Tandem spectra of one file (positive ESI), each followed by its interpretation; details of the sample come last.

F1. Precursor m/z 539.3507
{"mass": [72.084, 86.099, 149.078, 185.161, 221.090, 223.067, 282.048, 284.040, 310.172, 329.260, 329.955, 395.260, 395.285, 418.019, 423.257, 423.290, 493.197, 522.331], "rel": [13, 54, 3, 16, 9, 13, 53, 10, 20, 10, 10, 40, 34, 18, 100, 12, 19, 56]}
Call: Unassigned. RT = 4.4 min

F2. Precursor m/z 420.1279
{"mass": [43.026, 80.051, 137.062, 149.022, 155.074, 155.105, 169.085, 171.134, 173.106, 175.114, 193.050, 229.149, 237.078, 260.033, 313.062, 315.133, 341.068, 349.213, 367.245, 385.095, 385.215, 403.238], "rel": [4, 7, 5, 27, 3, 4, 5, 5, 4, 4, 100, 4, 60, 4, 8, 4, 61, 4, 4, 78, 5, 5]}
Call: Composition C20H22NO9+; not identified further. Estimated probability 0.99. RT = 4.5 min.
Annotated peaks: 149.022 C8H5O3+ | 169.085 C9H13O3+ | 193.050 C10H9O4+ | 341.068 C18H13O7+ loss of C2H9NO2 | 385.095 C20H17O8+ loss of H2O + NH3

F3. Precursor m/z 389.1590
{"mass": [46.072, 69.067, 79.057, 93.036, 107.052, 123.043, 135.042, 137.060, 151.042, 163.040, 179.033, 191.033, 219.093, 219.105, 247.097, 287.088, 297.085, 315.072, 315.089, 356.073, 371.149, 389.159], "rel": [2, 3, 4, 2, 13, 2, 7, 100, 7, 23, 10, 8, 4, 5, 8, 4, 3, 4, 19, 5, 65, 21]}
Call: Ion C21H25O7+, likely [M+H]+ of C21H24O7; structure open. Estimated probability 0.95. RT = 4.5 min.
Annotated peaks: 137.060 C8H9O2+ | 163.040 C9H7O3+ | 179.033 C9H7O4+ | 191.033 C10H7O4+ loss of C11H18O3 | 247.097 C14H15O4+ loss of C7H10O3 | 315.089 C17H15O6+ loss of C4H10O | 371.149 C21H23O6+ loss of H2O | 389.159 precursor

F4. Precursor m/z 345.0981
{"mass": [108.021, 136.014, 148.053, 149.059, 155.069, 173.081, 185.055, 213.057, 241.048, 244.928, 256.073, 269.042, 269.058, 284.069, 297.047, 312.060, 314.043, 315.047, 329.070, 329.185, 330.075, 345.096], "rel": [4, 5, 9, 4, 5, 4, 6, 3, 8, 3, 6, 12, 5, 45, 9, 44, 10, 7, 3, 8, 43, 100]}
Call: Ion C18H17O7+, likely [M+H]+ of C18H16O7; structure open. Class: Flavonoids. Estimated probability 0.95. RT = 4.6 min.
Annotated peaks: 149.059 C9H9O2+ loss of C9H8O5 | 155.069 C8H11O3+ loss of C10H6O4 | 213.057 C13H9O3+ loss of C5H8O4 | 241.048 C14H9O4+ loss of C4H8O3 | 329.070 C17H13O7+ loss of CH4 | 345.096 precursor
Ranked candidates for C18H16O7 [M+H]+: Cirsilineol, COc1cc(-c2cc(=O)c3c(O)c(OC)c(OC)cc3o2)ccc1O: 50% | Eupatorin, COc1ccc(-c2cc(=O)c3c(O)c(OC)c(OC)cc3o2)cc1O: 31% | none of these: 19%

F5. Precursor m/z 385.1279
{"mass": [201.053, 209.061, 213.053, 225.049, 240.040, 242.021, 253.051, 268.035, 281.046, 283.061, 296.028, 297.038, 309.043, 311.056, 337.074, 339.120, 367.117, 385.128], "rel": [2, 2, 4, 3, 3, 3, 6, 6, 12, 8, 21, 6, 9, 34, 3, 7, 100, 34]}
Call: Ion C21H21O7+, likely [M+H]+ of C21H20O7; structure open. Estimated probability 0.94. RT = 4.6 min.
Annotated peaks: 253.051 C15H9O4+ loss of C6H12O3 | 281.046 C16H9O5+ loss of C5H12O2 | 283.061 C16H11O5+ loss of C5H10O2 | 297.038 C16H9O6+ loss of C5H12O | 311.056 C17H11O6+ loss of C4H10O | 367.117 C21H19O6+ loss of H2O | 385.128 precursor

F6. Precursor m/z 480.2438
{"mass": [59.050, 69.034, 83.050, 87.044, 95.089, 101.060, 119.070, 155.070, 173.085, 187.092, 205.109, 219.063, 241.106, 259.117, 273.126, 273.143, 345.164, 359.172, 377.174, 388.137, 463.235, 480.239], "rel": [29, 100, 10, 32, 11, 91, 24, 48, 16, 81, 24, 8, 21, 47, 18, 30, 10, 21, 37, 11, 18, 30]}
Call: Ion C21H38NO11+, likely [M+NH4]+ of C21H34O11; structure open. Estimated probability 0.95. RT = 4.6 min.
Annotated peaks: 59.050 C3H7O+ | 69.034 C4H5O+ | 83.050 C5H7O+ | 87.044 C4H7O2+ | 101.060 C5H9O2+ | 119.070 C5H11O3+ | 155.070 C8H11O3+ | 205.109 C9H17O5+ | 219.063 C12H11O4+ | 241.106 C12H17O5+ | 259.117 C12H19O6+ | 359.172 C17H27O8+ loss of C4H11NO3
Ranked candidates for C21H34O11 [M+NH4]+: COC(=O)CC(C)OC(=O)CC(C)OC(=O)CC(C)OC(=O)CC(C)OC(=O)CC(C)O (in silico): 12% | COC(C)CC(=O)OC(C)CC(=O)OC(C)CC(=O)OC(C)CC(=O)OC(C)CC(=O)O (in silico): 5% | none of these: 83%

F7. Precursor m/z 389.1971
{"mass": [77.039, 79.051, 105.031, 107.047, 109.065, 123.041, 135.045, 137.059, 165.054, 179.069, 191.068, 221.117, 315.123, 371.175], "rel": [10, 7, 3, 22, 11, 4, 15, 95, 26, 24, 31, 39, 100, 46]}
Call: Ion C22H29O6+, likely [M+H]+ of C22H28O6; structure open. Estimated probability 0.96. RT = 4.7 min.
Annotated peaks: 77.039 C6H5+ | 109.065 C7H9O+ | 135.045 C8H7O2+ | 137.059 C8H9O2+ | 165.054 C9H9O3+ | 179.069 C10H11O3+ | 221.117 C13H17O3+ loss of C9H12O3 | 315.123 C18H19O5+ loss of C4H10O

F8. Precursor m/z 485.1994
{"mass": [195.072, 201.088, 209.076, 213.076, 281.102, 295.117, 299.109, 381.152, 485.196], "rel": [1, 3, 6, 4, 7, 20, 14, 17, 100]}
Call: Ion C21H34NaO11+, likely [M+Na]+ of C21H34O11; structure open. Estimated probability 0.98. RT = 4.7 min.
Annotated peaks: 201.088 C11H14NaO2+ | 213.076 C10H13O5+ | 299.109 C12H20NaO7+ loss of C9H14O4 | 485.196 precursor
Ranked candidates for C21H34O11 [M+Na]+: COC(=O)CC(C)OC(=O)CC(C)OC(=O)CC(C)OC(=O)CC(C)OC(=O)CC(C)O (in silico): 23% | none of these: 77%

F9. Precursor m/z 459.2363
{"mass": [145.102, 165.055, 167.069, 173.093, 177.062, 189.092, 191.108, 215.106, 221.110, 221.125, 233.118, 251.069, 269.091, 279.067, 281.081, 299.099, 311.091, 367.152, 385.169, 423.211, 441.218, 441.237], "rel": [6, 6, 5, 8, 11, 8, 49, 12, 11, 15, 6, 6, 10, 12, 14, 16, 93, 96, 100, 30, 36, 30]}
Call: Not annotated. RT = 4.7 min

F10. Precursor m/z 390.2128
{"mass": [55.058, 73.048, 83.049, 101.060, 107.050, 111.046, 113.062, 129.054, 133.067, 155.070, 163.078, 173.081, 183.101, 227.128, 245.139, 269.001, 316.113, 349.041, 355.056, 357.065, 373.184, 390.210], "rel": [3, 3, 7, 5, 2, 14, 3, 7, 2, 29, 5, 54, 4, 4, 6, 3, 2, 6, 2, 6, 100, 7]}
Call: Ion C18H32NO8+, likely [M+NH4]+ of C18H28O8; structure open. Class: Carboxylic acids and derivatives. Estimated probability 0.97. RT = 4.7 min.
Annotated peaks: 83.049 C5H7O+ | 101.060 C5H9O2+ | 111.046 C6H7O2+ | 129.054 C6H9O3+ | 155.070 C8H11O3+ | 173.081 C8H13O4+ | 245.139 C12H21O5+ loss of C6H11NO3 | 373.184 C18H29O8+ loss of NH3 | 390.210 precursor
Ranked candidates for C18H28O8 [M+NH4]+: O=C1CCCCC(=O)OCCOC(=O)CCCCC(=O)OCCCCO1 (in silico): 11% | none of these: 89%

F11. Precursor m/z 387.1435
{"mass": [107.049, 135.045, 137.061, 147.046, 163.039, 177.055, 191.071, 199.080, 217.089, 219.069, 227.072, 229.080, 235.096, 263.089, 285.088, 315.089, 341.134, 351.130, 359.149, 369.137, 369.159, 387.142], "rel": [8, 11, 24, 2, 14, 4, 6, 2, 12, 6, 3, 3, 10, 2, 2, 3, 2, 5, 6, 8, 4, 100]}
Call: Ion C21H23O7+, likely [M+H]+ of C21H22O7; structure open. Class: Isoflavonoids. Estimated probability 0.94. RT = 4.8 min.
Annotated peaks: 107.049 C7H7O+ | 135.045 C8H7O2+ | 137.061 C8H9O2+ | 147.046 C9H7O2+ | 163.039 C9H7O3+ | 177.055 C10H9O3+ | 191.071 C11H11O3+ loss of C10H12O4 | 199.080 C6H15O7+ loss of C15H8 | 227.072 C14H11O3+ loss of C7H12O4 | 235.096 C13H15O4+ loss of C8H8O3 | 263.089 C14H15O5+ loss of C7H8O2 | 315.089 C17H15O6+ loss of C4H8O | 359.149 C20H23O6+ loss of CO | 369.137 C21H21O6+ loss of H2O | 387.142 precursor

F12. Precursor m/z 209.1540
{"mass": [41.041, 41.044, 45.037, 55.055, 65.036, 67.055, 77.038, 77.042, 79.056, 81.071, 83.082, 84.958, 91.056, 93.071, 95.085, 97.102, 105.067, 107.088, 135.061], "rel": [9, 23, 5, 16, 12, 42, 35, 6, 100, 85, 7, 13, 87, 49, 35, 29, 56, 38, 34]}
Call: Composition C13H21O2+; not identified further. Estimated probability 1.00. RT = 4.8 min.
Annotated peaks: 55.055 C4H7+ loss of C9H14O2 | 67.055 C5H7+ loss of C8H14O2 | 77.038 C6H5+ loss of C7H16O2 | 79.056 C6H7+ loss of C7H14O2 | 81.071 C6H9+ loss of C7H12O2 | 91.056 C7H7+ loss of C6H14O2 | 93.071 C7H9+ loss of C6H12O2 | 95.085 C7H11+ loss of C6H10O2 | 97.102 C7H13+ loss of C6H8O2

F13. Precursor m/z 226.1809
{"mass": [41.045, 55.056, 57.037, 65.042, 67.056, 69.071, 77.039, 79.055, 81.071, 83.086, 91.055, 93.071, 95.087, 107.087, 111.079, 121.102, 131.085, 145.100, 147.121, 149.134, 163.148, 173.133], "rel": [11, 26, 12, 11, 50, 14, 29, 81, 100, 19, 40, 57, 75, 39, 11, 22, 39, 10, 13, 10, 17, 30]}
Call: Composition C13H24NO2+; not identified further. Estimated probability 0.99. RT = 4.8 min.
Annotated peaks: 69.071 C5H9+ loss of C8H15NO2 | 77.039 C6H5+ loss of C7H19NO2 | 79.055 C6H7+ loss of C7H17NO2 | 81.071 C6H9+ loss of C7H15NO2 | 83.086 C6H11+ loss of C7H13NO2 | 91.055 C7H7+ loss of C6H17NO2 | 93.071 C7H9+ loss of C6H15NO2 | 95.087 C7H11+ loss of C6H13NO2 | 107.087 C8H11+ loss of C5H13NO2 | 121.102 C9H13+ loss of C4H11NO2 | 131.085 C10H11+ loss of C3H13NO2 | 145.100 C11H13+ loss of C2H11NO2 | 149.134 C11H17+ loss of C2H7NO2 | 163.148 C12H19+ loss of CH5NO2 | 173.133 C13H17+ loss of 2 H2O + NH3

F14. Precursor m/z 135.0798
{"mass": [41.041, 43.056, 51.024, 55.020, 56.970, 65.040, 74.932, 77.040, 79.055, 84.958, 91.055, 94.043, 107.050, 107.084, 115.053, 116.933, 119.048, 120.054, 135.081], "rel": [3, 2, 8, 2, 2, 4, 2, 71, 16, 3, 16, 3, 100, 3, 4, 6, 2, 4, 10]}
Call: Composition C9H11O+; not identified further. Estimated probability 1.00. RT = 4.8 min.
Annotated peaks: 51.024 C4H3+ loss of C5H8O | 65.040 C5H5+ loss of C4H6O | 77.040 C6H5+ loss of C3H6O | 79.055 C6H7+ loss of C3H4O | 91.055 C7H7+ loss of C2H4O | 107.050 C7H7O+ loss of C2H4 | 135.081 precursor
Ranked candidates for C9H10O [M+H]+: anol, CC=Cc1ccc(O)cc1: 30% | none of these: 70%

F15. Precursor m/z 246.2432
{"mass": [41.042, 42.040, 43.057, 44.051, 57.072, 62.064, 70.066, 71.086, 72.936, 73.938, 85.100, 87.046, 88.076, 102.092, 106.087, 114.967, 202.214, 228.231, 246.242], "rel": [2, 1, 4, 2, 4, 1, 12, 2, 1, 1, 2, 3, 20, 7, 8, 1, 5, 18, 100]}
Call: Composition C14H32NO2+; not identified further. Estimated probability 1.00. RT = 4.8 min.
Annotated peaks: 71.086 C5H11+ loss of C9H21NO2 | 85.100 C6H13+ loss of C8H19NO2 | 87.046 C4H7O2+ loss of C10H25N | 228.231 C14H30NO+ loss of H2O | 246.242 precursor

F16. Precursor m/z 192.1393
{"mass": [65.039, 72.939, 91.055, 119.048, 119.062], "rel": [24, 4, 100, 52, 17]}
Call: Composition C12H18NO+; not identified further. Estimated probability 0.98. RT = 4.9 min.
Annotated peaks: 65.039 C5H5+ loss of C7H13NO | 91.055 C7H7+ loss of C5H11NO | 119.048 C8H7O+ loss of C4H11N

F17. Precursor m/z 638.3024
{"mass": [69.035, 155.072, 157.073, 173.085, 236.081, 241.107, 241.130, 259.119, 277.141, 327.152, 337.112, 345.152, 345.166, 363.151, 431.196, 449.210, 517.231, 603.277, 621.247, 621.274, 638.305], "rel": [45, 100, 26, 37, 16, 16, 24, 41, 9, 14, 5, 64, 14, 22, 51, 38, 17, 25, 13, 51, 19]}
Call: Composition C28H48NO15+; not identified further. Estimated probability 0.98. RT = 5.0 min.
Annotated peaks: 155.072 C8H11O3+ | 241.107 C12H17O5+ | 241.130 C9H21O7+ | 259.119 C12H19O6+ | 277.141 C16H21O4+ | 337.112 C13H21O10+ | 345.166 C27H21+ | 363.151 C12H27O12+ | 431.196 C20H31O10+ | 517.231 C24H37O12+ loss of C4H11NO3 | 621.274 C28H45O15+ loss of NH3 | 638.305 precursor

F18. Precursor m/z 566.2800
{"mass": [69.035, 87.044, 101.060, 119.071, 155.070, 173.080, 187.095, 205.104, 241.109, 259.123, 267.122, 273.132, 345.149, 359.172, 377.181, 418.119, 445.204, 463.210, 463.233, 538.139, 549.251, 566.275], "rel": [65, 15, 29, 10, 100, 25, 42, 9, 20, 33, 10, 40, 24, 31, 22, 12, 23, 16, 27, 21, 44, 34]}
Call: Composition C25H44NO13+; not identified further. Estimated probability 0.94. RT = 5.0 min.
Annotated peaks: 87.044 C4H7O2+ | 101.060 C5H9O2+ | 119.071 C5H11O3+ | 155.070 C8H11O3+ | 173.080 C8H13O4+ | 187.095 C9H15O4+ | 205.104 C16H13+ | 241.109 C12H17O5+ | 267.122 C14H19O5+ | 273.132 C13H21O6+ | 359.172 C17H27O8+ | 377.181 C17H29O9+ loss of C8H15NO4 | 445.204 C21H33O10+ loss of C4H11NO3 | 549.251 C25H41O13+ loss of NH3 | 566.275 precursor

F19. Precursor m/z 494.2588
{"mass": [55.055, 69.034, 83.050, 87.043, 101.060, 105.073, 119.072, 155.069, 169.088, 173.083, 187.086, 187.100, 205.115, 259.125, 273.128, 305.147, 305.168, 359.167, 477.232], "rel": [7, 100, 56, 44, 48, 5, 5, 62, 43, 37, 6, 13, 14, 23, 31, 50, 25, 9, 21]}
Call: Composition C22H40NO11+; not identified further. Estimated probability 0.99. RT = 5.1 min.
Annotated peaks: 55.055 C4H7+ | 69.034 C4H5O+ | 83.050 C5H7O+ | 87.043 C4H7O2+ | 101.060 C5H9O2+ | 119.072 C5H11O3+ | 359.167 C17H27O8+ loss of C5H13NO3 | 477.232 C22H37O11+ loss of NH3

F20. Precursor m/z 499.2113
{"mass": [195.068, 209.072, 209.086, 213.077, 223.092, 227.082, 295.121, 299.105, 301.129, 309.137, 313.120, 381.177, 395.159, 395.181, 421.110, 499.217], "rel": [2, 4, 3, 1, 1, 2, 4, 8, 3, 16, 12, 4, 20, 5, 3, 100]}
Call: Ion C22H36NaO11+, likely [M+Na]+ of C22H36O11; structure open. This ion alone may not settle the call. Estimated probability 0.91. RT = 5.1 min.
Annotated peaks: 213.077 C10H13O5+ | 223.092 C10H16NaO4+ | 309.137 C16H21O6+ loss of C6H15NaO5 | 395.159 C16H27O11+ loss of C6H9Na | 499.217 precursor

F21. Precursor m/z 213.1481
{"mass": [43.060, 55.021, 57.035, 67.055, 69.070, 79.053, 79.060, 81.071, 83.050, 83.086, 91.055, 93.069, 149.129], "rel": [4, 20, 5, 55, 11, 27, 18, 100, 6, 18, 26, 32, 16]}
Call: Composition C12H21O3+; not identified further. Estimated probability 0.99. RT = 5.1 min.
Annotated peaks: 57.035 C3H5O+ loss of C9H16O2 | 67.055 C5H7+ loss of C7H14O3 | 69.070 C5H9+ loss of C7H12O3 | 79.053 C6H7+ loss of C6H14O3 | 81.071 C6H9+ loss of C6H12O3 | 83.050 C5H7O+ loss of C7H14O2 | 83.086 C6H11+ loss of C6H10O3 | 91.055 C7H7+ loss of C5H14O3 | 93.069 C7H9+ loss of C5H12O3
Ranked candidates: oxacyclotridecane-2,3-dione, O=C1CCCCCCCCCCOC1=O as [M+H]+: 17% | oxacyclotridecane-2,9-dione, O=C1CCCCCCC(=O)OCCCC1 as [M+H]+: 6% | Dodecanedioic acid, O=C(O)CCCCCCCCCCC(=O)O as [M+H-H2O]+: 6% | oxacyclotridecane-2,5-dione, O=C1CCCCCCCCOC(=O)CC1 as [M+H]+: 4% | none of these: 67%

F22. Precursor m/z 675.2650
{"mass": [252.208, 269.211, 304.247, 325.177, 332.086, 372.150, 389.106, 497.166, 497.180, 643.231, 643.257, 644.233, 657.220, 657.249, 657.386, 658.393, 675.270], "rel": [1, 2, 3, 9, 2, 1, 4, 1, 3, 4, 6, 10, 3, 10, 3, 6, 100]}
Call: Unassigned. RT = 5.2 min

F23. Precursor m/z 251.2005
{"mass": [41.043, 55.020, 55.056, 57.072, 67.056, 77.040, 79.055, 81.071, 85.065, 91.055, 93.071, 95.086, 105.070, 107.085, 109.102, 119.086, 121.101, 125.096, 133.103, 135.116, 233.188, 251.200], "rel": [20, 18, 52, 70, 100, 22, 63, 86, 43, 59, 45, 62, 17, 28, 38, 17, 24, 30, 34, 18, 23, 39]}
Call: Composition C16H27O2+; not identified further. Estimated probability 1.00. RT = 5.2 min.
Annotated peaks: 67.056 C5H7+ loss of C11H20O2 | 77.040 C6H5+ loss of C10H22O2 | 79.055 C6H7+ loss of C10H20O2 | 81.071 C6H9+ loss of C10H18O2 | 85.065 C5H9O+ loss of C11H18O | 91.055 C7H7+ loss of C9H20O2 | 93.071 C7H9+ loss of C9H18O2 | 95.086 C7H11+ loss of C9H16O2 | 105.070 C8H9+ loss of C8H18O2 | 107.085 C8H11+ loss of C8H16O2 | 109.102 C8H13+ loss of C8H14O2 | 119.086 C9H11+ loss of C7H16O2 | 121.101 C9H13+ loss of C7H14O2 | 125.096 C8H13O+ loss of C8H14O | 133.103 C10H13+ loss of C6H14O2 | 135.116 C10H15+ loss of C6H12O2 | 233.188 C16H25O+ loss of H2O | 251.200 precursor

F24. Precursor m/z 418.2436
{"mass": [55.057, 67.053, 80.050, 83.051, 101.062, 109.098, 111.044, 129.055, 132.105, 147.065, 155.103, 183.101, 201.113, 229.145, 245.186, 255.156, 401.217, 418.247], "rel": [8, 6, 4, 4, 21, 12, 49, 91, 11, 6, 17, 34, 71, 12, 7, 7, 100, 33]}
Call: Composition C20H36NO8+; not identified further. Estimated probability 1.00. RT = 5.2 min.
Annotated peaks: 67.053 C5H7+ | 111.044 C6H7O2+ | 129.055 C6H9O3+ | 147.065 C6H11O4+ | 183.101 C10H15O3+ | 201.113 C10H17O4+ | 229.145 C12H21O4+ loss of C8H15NO4 | 401.217 C20H33O8+ loss of NH3 | 418.247 precursor

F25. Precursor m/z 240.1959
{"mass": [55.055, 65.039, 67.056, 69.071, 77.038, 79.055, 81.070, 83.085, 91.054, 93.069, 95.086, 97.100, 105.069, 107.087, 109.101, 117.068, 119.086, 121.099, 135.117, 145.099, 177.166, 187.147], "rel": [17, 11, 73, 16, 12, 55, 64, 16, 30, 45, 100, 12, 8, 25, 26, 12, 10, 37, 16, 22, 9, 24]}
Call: Composition C14H26NO2+; not identified further. Estimated probability 0.99. RT = 5.3 min.
Annotated peaks: 55.055 C4H7+ loss of C10H19NO2 | 65.039 C5H5+ loss of C9H21NO2 | 67.056 C5H7+ loss of C9H19NO2 | 69.071 C5H9+ loss of C9H17NO2 | 77.038 C6H5+ loss of C8H21NO2 | 79.055 C6H7+ loss of C8H19NO2 | 81.070 C6H9+ loss of C8H17NO2 | 83.085 C6H11+ loss of C8H15NO2 | 91.054 C7H7+ loss of C7H19NO2 | 93.069 C7H9+ loss of C7H17NO2 | 95.086 C7H11+ loss of C7H15NO2 | 97.100 C7H13+ loss of C7H13NO2 | 105.069 C8H9+ loss of C6H17NO2 | 107.087 C8H11+ loss of C6H15NO2 | 109.101 C8H13+ loss of C6H13NO2 | 119.086 C9H11+ loss of C5H15NO2 | 135.117 C10H15+ loss of C4H11NO2 | 177.166 C13H21+ loss of CH5NO2 | 187.147 C14H19+ loss of 2 H2O + NH3

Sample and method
Source given for the study: unidentified soil organisms
Acquired on: TripleTOF 5600
Material: soil
Method: positive mode, TripleTOF 5600
Project: Nitrogen deposition soil samples
Keywords: untargeted soil metabolomics
Repository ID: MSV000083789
